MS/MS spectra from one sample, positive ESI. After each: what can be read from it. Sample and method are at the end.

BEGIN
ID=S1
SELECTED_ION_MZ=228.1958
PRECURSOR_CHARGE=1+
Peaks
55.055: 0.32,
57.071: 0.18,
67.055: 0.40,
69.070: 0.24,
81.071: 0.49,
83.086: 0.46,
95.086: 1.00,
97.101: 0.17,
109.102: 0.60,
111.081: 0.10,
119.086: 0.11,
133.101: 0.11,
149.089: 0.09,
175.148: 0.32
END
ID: Ion formula C13H26NO2+; adduct and structure open. It comes off at 476 s.
Peak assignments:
55.055: C4H7+
57.071: C4H9+
67.055: C5H7+
69.070: C5H9+
81.071: C6H9+
83.086: C6H11+
95.086: C7H11+
97.101: C7H13+
109.102: C8H13+
111.081: C7H11O+
119.086: C9H11+
133.101: C10H13+ loss of C3H13NO2
175.148: C13H19+ loss of 2 H2O + NH3

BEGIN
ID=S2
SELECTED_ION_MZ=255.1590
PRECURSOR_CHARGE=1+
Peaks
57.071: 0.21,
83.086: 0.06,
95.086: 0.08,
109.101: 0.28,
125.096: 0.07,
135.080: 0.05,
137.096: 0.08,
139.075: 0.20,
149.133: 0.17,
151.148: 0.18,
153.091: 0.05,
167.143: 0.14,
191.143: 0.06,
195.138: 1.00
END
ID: Likely formula C14H22O4 ([M+H]+, ion C14H23O4+). It comes off at 491 s.
Peak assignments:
57.071: C4H9+
83.086: C6H11+
95.086: C7H11+
109.101: C8H13+
125.096: C8H13O+
135.080: C9H11O+
137.096: C9H13O+
139.075: C8H11O2+
149.133: C11H17+
151.148: C11H19+
153.091: C9H13O2+
167.143: C11H19O+ loss of C3H4O3
191.143: C13H19O+ loss of CH2O2 + H2O
195.138: C12H19O2+ loss of C2H4O2

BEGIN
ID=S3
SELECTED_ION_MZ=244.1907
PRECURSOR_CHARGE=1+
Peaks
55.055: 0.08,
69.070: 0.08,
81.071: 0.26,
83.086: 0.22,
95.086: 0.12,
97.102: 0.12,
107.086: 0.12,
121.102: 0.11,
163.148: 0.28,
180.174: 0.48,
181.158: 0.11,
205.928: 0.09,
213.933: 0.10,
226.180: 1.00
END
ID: Likely formula C13H25NO3 ([M+H]+, ion C13H26NO3+). Class: Fatty Acyls. It comes off at 434 s.
Peak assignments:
55.055: C4H7+
69.070: C5H9+
81.071: C6H9+
83.086: C6H11+
95.086: C7H11+
97.102: C7H13+
107.086: C8H11+
121.102: C9H13+
163.148: C12H19+ loss of CH7NO3
180.174: C12H22N+ loss of CH2O2 + H2O
181.158: C12H21O+ loss of CH5NO2
226.180: C13H24NO2+ loss of H2O
Possible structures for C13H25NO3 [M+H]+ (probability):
13-amino-13-oxotridecanoic acid, NC(=O)CCCCCCCCCCCC(=O)O (in silico) 0.21
other 0.79

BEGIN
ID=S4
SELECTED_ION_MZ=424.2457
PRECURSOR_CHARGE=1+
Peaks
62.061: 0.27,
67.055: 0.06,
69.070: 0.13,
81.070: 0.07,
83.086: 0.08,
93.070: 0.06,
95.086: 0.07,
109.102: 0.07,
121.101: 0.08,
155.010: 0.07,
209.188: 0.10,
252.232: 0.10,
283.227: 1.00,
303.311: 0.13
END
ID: Level 3: LPE 14:1 | C19H38NO7P | [M+H]+. It comes off at 536 s.
Peak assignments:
62.061: C2H8NO+
67.055: C5H7+
69.070: C5H9+
81.070: C6H9+
83.086: C6H11+
93.070: C7H9+
95.086: C7H11+
109.102: C8H13+
121.101: C9H13+
155.010: C3H8O5P+
252.232: C16H30NO+
283.227: C17H31O3+

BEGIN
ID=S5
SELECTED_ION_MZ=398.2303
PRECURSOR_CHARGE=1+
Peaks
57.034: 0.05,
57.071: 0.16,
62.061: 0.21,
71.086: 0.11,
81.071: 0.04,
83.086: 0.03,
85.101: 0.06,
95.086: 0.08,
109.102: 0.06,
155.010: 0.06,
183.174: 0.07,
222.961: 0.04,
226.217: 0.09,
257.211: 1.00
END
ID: Level 3: LPE 12:0 | C17H36NO7P | [M+H]+. The spectrum gives chain length, not branching or attachment site. It comes off at 511 s.
Peak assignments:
57.034: C3H5O+
57.071: C4H9+
62.061: C2H8NO+
71.086: C5H11+
85.101: C6H13+
95.086: C7H11+
109.102: C8H13+
155.010: C3H8O5P+
183.174: C12H23O+
226.217: C14H28NO+
257.211: C15H29O3+

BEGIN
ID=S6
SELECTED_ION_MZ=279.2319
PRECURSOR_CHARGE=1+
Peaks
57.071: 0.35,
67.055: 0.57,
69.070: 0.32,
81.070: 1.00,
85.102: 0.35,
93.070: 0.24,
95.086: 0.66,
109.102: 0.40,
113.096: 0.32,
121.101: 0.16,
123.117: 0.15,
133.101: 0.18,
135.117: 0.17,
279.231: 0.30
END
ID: Ion formula C18H31O2+; adduct and structure open. Class: Fatty Acyls. It comes off at 527 s.
Peak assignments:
57.071: C4H9+
67.055: C5H7+
69.070: C5H9+
81.070: C6H9+
85.102: C6H13+
93.070: C7H9+
95.086: C7H11+
109.102: C8H13+
113.096: C7H13O+
121.101: C9H13+
123.117: C9H15+
133.101: C10H13+
135.117: C10H15+
279.231: precursor

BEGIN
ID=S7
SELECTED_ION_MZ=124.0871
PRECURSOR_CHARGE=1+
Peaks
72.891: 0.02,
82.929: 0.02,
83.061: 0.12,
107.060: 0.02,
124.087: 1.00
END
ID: Ion formula C6H10N3+; adduct and structure open. It comes off at 501 s.
Peak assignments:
83.061: C4H7N2+ loss of C2H3N
107.060: C6H7N2+ loss of NH3
124.087: precursor

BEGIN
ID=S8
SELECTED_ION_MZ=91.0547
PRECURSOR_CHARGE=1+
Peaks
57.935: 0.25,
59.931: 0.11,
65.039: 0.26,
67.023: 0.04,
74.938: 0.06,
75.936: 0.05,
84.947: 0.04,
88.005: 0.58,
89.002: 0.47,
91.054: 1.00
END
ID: No confident match or formula. It comes off at 402 s.

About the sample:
Organism: Escherichia coli
Acquired on: Q Exactive HF
Preparation in this study: Cells extracted with 20% or 80% methanol; LC-MS/MS on a Q Exactive HF.
Sample: extract: 20% methanol; genotype: cutA deletion
Project: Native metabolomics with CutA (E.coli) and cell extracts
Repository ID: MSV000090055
